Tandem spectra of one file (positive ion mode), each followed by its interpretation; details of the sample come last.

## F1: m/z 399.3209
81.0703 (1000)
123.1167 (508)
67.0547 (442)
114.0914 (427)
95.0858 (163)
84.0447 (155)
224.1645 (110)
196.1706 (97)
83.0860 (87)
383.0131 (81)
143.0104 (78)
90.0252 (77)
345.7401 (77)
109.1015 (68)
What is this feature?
Best ion formula, uncertain: C22H43N2O4+. This ion alone may not settle the call. Confidence 0.56. RT = 625 s.
Peak formulas, by exact mass: 67.0547 C5H7+ | 81.0703 C6H9+ | 83.0860 C6H11+ | 84.0447 C4H6NO+ | 95.0858 C7H11+ | 109.1015 C8H13+ | 114.0914 C6H12NO+ | 123.1167 C9H15+ | 224.1645 C13H22NO2+ (C9H21NO2 lost)

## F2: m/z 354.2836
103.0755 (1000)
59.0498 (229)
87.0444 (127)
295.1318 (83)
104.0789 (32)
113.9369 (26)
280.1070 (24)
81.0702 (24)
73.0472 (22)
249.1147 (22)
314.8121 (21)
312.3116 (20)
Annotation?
C17H40NO6+; most likely C17H36O6 as [M+NH4]+. No structure assigned. Likely class: Organooxygen compounds. Confidence 0.91. RT = 549 s.
Candidates for C17H36O6 [M+NH4]+, with the chance of each: CCCCOCCOCCOCOCCOCCOCCCC 42% | not listed 58%
Peak formulas, by exact mass: 59.0498 C3H7O+ | 87.0444 C4H7O2+ | 103.0755 C5H11O2+

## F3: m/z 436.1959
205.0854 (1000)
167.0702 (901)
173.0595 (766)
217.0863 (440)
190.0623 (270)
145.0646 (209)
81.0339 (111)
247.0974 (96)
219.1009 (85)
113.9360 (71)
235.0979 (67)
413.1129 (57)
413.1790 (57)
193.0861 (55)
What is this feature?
C22H30NO8+; most likely C22H26O8 as [M+NH4]+. No structure assigned. Likely class: Furanoid lignans. Confidence 0.98. RT = 494 s.
Peak formulas, by exact mass: 81.0339 C5H5O+ | 145.0646 C10H9O+ | 167.0702 C9H11O3+ | 173.0595 C11H9O2+ | 190.0623 C11H10O3+• | 193.0861 C11H13O3+ | 205.0854 C12H13O3+ | 217.0863 C13H13O3+ | 219.1009 C13H15O3+ | 247.0974 C14H15O4+ (C8H15NO4 lost)

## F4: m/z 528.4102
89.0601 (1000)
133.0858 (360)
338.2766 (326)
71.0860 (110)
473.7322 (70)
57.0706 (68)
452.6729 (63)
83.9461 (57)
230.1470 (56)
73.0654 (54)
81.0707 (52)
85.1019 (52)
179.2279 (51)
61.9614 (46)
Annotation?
C26H58NO9+; most likely C26H54O9 as [M+NH4]+. No structure assigned. Likely class: Organooxygen compounds. Confidence 0.94. RT = 562 s.
Candidates for C26H54O9 [M+NH4]+, with the chance of each: CCCCCCCCCCOCCOCCOCCOCCOCCOCCOCCOCCO 51% | not listed 49%
Peak formulas, by exact mass: 57.0706 C4H9+ | 71.0860 C5H11+ | 73.0654 C4H9O+ | 81.0707 C6H9+ | 85.1019 C6H13+ | 89.0601 C4H9O2+ | 133.0858 C6H13O3+

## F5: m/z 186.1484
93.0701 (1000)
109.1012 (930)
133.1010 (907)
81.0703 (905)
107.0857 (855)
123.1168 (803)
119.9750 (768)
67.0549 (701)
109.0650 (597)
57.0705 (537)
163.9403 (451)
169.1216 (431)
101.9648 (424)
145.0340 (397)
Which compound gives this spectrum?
C10H20NO2+; most likely C10H16O2 as [M+NH4]+. No structure assigned. Confidence 0.97. RT = 473 s.
Peak formulas, by exact mass: 57.0705 C4H9+ (C6H11NO2 lost) | 67.0549 C5H7+ (C5H13NO2 lost) | 81.0703 C6H9+ (C4H11NO2 lost) | 93.0701 C7H9+ (C3H11NO2 lost) | 107.0857 C8H11+ (C2H9NO2 lost) | 109.0650 C7H9O+ (C3H11NO lost) | 109.1012 C8H13+ (C2H7NO2 lost) | 123.1168 C9H15+ (CH5NO2 lost) | 133.1010 C10H13+ (2 H2O + NH3 lost) | 169.1216 C10H17O2+ (NH3 lost)

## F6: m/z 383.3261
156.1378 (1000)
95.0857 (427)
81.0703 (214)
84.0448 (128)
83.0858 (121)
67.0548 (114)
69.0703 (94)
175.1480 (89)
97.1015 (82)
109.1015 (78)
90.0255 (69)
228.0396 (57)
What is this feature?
Formula C22H42N2O3 ([M+H]+), rings plus double bonds: 3. No structure assigned. RT = 693 s.
Peak formulas, by exact mass: 67.0548 C5H7+ | 69.0703 C5H9+ | 81.0703 C6H9+ | 83.0858 C6H11+ | 84.0448 C4H6NO+ | 95.0857 C7H11+ | 97.1015 C7H13+ | 109.1015 C8H13+ | 156.1378 C9H18NO+ | 175.1480 C13H19+

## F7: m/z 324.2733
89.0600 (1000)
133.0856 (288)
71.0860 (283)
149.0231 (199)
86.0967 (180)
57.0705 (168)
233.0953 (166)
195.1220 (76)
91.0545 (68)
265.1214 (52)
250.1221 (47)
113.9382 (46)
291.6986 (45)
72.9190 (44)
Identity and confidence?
C16H38NO5+; most likely C16H34O5 as [M+NH4]+. No structure assigned. Likely class: Organooxygen compounds. Confidence 0.98. RT = 539 s.
Candidates for C16H34O5 [M+NH4]+, with the chance of each: CCCCCCCCOCCOCCOCCOCCO 41% | 2-[2-[2-(2-octan-3-yloxyethoxy)ethoxy]ethoxy]ethanol, CCCCCC(CC)OCCOCCOCCOCCO 12% | 2-[2-[2-(2-octan-2-yloxyethoxy)ethoxy]ethoxy]ethanol, CCCCCCC(C)OCCOCCOCCOCCO 4% | 2-[2-[2-[2-(3-methylheptoxy)ethoxy]ethoxy]ethoxy]ethanol, CCCCC(C)CCOCCOCCOCCOCCO 4% | not listed 39%
Peak formulas, by exact mass: 57.0705 C4H9+ | 71.0860 C5H11+ | 89.0600 C4H9O2+ | 91.0545 C7H7+ | 133.0856 C6H13O3+ (C10H25NO2 lost) | 195.1220 C8H19O5+ (C8H19N lost)

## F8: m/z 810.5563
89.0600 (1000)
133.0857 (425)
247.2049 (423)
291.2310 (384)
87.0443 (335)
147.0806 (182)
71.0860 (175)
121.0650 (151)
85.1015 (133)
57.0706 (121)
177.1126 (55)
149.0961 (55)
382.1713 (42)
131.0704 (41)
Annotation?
C41H80NO14+; most likely C41H76O14 as [M+NH4]+. No structure assigned. Confidence 0.93. RT = 575 s.
Candidates for C41H76O14 [M+NH4]+, with the chance of each: CCCCCCCCCc1ccc(OCCOCCOCCOCCOCCOCCOCCOCCOCCOCCOCCOCCOCCO)cc1 46% | CCCCCCC(C)(C)c1ccc(OCCOCCOCCOCCOCCOCCOCCOCCOCCOCCOCCOCCOCCO)cc1 7% | CCC(C)CCC(CC)c1ccc(OCCOCCOCCOCCOCCOCCOCCOCCOCCOCCOCCOCCOCCO)cc1 5% | CCCCCC(C)(CC)c1ccc(OCCOCCOCCOCCOCCOCCOCCOCCOCCOCCOCCOCCOCCO)cc1 4% | not listed 38%
Peak formulas, by exact mass: 57.0706 C4H9+ | 71.0860 C5H11+ | 85.1015 C6H13+ | 87.0443 C4H7O2+ | 89.0600 C4H9O2+ | 121.0650 C8H9O+ | 131.0704 C6H11O3+ | 133.0857 C6H13O3+ | 147.0806 C10H11O+ | 149.0961 C10H13O+ | 177.1126 C8H17O4+ | 247.2049 C17H27O+ | 291.2310 C19H31O2+ | 382.1713 C15H28NO10+

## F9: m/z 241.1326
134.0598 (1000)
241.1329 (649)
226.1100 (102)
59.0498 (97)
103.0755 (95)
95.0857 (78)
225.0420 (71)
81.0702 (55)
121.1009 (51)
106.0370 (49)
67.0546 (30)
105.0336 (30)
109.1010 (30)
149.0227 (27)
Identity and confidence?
C15H17N2O+; most likely C15H16N2O as [M+H]+. No structure assigned. Likely class: Benzene and substituted derivatives. Confidence 0.96. RT = 522 s.
Candidates for C15H16N2O [M+H]+, with the chance of each: bis[4-(methylamino)phenyl]methanone, CNc1ccc(C(=O)c2ccc(NC)cc2)cc1 35% | 1,3-Dimethyl-1,3-diphenylurea, CN(C(=O)N(C)c1ccccc1)c1ccccc1 12% | not listed 53%
Peak formulas, by exact mass: 59.0498 C3H7O+ (C12H10N2 lost) | 81.0702 C6H9+ (C9H8N2O lost) | 95.0857 C7H11+ (C8H6N2O lost) | 121.1009 C9H13+ (C6H4N2O lost) | 134.0598 C8H8NO+ (C7H9N lost) | 226.1100 C14H14N2O+• | 241.1329 C15H17N2O+ precursor

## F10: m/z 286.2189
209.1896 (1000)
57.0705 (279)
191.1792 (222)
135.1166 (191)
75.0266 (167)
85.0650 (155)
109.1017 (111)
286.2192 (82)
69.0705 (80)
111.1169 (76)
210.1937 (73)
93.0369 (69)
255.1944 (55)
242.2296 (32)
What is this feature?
Level 4: C16H32NOS+. RT = 596 s.
Peak formulas, by exact mass: 57.0705 C4H9+ | 69.0705 C5H9+ | 75.0266 C3H7S+ | 85.0650 C5H9O+ | 93.0369 C3H9OS+ (C13H23N lost) | 109.1017 C8H13+ (C8H19NOS lost) | 111.1169 C8H15+ (C8H17NOS lost) | 135.1166 C10H15+ (C6H17NOS lost) | 191.1792 C14H23+ (C2H9NOS lost) | 209.1896 C14H25O+ (C2H7NS lost) | 286.2192 C16H32NOS+ precursor

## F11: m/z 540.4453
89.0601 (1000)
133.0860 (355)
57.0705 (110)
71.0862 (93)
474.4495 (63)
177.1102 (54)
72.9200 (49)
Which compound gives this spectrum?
C28H62NO8+; most likely C28H58O8 as [M+NH4]+. No structure assigned. Likely class: Organooxygen compounds. Confidence 0.91. RT = 659 s.
Candidates for C28H58O8 [M+NH4]+, with the chance of each: CCCCCCCCCCCCCCOCCOCCOCCOCCOCCOCCOCCO 38% | CCCCCCCCCCCCC(C)OCCOCCOCCOCCOCCOCCOCCO (in silico) 8% | not listed 54%
Peak formulas, by exact mass: 57.0705 C4H9+ | 71.0862 C5H11+

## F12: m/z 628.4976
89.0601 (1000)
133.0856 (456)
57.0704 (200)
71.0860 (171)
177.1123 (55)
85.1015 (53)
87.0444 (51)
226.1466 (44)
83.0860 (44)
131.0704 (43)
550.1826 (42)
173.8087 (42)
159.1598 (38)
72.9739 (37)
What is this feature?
C32H70NO10+; most likely C32H66O10 as [M+NH4]+. No structure assigned. Likely class: Organooxygen compounds. Confidence 0.95. RT = 653 s.
Candidates for C32H66O10 [M+NH4]+, with the chance of each: CCCCCCCCCCCCCCOCCOCCOCCOCCOCCOCCOCCOCCOCCO 50% | not listed 50%
Peak formulas, by exact mass: 57.0704 C4H9+ | 71.0860 C5H11+ | 83.0860 C6H11+ | 85.1015 C6H13+ | 87.0444 C4H7O2+ | 89.0601 C4H9O2+ | 131.0704 C6H11O3+ | 133.0856 C6H13O3+ | 177.1123 C8H17O4+

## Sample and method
Organisms in the study include: Bacteria, Fungi
Acquired on: Q Exactive Plus
Material: building material coupon swab
Setting: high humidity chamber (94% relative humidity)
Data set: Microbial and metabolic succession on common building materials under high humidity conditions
